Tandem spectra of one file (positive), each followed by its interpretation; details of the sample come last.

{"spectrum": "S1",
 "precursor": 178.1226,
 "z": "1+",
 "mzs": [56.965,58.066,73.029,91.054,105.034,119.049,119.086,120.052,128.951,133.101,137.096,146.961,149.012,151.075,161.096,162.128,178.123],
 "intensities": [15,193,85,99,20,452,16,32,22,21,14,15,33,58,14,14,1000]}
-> Ion formula C11H16NO+; adduct and structure open. RT = 105 s.
Structure candidates for C11H16NO [M]+, most likely first: (2-formylphenyl)methyl-trimethylazanium, C[N+](C)(C)Cc1ccccc1C=O, p=0.16; trimethyl(phenacyl)azanium, C[N+](C)(C)CC(=O)c1ccccc1, p=0.09; (3-formylphenyl)methyl-trimethylazanium, C[N+](C)(C)Cc1cccc(C=O)c1, p=0.06; none of these, p=0.69
Annotated peaks: 178.123: C11H16NO+ (precursor); 133.101: C10H13+ loss of CH3NO; 119.049: C8H7O+ loss of C3H9N; 105.034: C7H5O+ loss of C4H11N; 91.054: C7H7+ loss of C4H9NO; 58.066: C3H8N+ loss of C8H8O

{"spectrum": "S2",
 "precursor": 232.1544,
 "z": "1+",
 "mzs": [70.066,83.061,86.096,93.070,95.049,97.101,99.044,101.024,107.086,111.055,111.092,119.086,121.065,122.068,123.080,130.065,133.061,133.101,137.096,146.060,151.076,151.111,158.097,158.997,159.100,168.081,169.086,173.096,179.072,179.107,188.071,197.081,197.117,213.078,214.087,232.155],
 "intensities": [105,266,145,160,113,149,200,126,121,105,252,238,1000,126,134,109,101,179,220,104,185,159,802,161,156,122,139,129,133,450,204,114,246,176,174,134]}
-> C11H22NO4+; most likely C11H18O4 as [M+NH4]+. No structure assigned. RT = 105 s.
Annotated peaks: 232.155: C11H22NO4+ (precursor); 197.117: C11H17O3+ loss of H2O + NH3; 179.107: C11H15O2+ loss of 2 H2O + NH3; 169.086: C9H13O3+ loss of C2H9NO; 151.111: C10H15O+ loss of CH7NO3; 151.076: C9H11O2+ loss of C2H11NO2; 137.096: C9H13O+ loss of C2H9NO3; 133.101: C10H13+ loss of CH9NO4; 123.080: C8H11O+ loss of C3H11NO3; 121.065: C8H9O+ loss of C3H13NO3; 119.086: C9H11+ loss of C2H11NO4; 107.086: C8H11+ loss of C3H11NO4; 101.024: C4H5O3+ loss of C7H17NO; 99.044: C5H7O2+ loss of C6H15NO2; 97.101: C7H13+ loss of C4H9NO4; 95.049: C6H7O+ loss of C5H15NO3; 93.070: C7H9+ loss of C4H13NO4

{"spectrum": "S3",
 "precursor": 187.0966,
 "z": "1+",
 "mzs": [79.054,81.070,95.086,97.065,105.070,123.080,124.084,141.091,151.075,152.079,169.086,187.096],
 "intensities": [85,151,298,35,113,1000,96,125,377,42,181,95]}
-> C9H15O4+; most likely C9H14O4 as [M+H]+. No structure assigned. RT = 105 s.
Annotated peaks: 187.096: C9H15O4+ (precursor); 169.086: C9H13O3+ loss of H2O; 151.075: C9H11O2+ loss of 2 H2O; 141.091: C8H13O2+ loss of CH2O2; 123.080: C8H11O+ loss of CH2O2 + H2O; 105.070: C8H9+ loss of CH6O4; 95.086: C7H11+ loss of C2H4O4; 81.070: C6H9+ loss of C3H6O4; 79.054: C6H7+ loss of C3H8O4

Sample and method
Organism or sample type: Homo sapiens
Mass spectrometer: Q Exactive
Study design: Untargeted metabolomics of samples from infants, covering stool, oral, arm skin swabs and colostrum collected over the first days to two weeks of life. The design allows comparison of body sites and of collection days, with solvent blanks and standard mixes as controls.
Extract: ethanol-water (9:1)
Material: feces
Time: day 9
Method: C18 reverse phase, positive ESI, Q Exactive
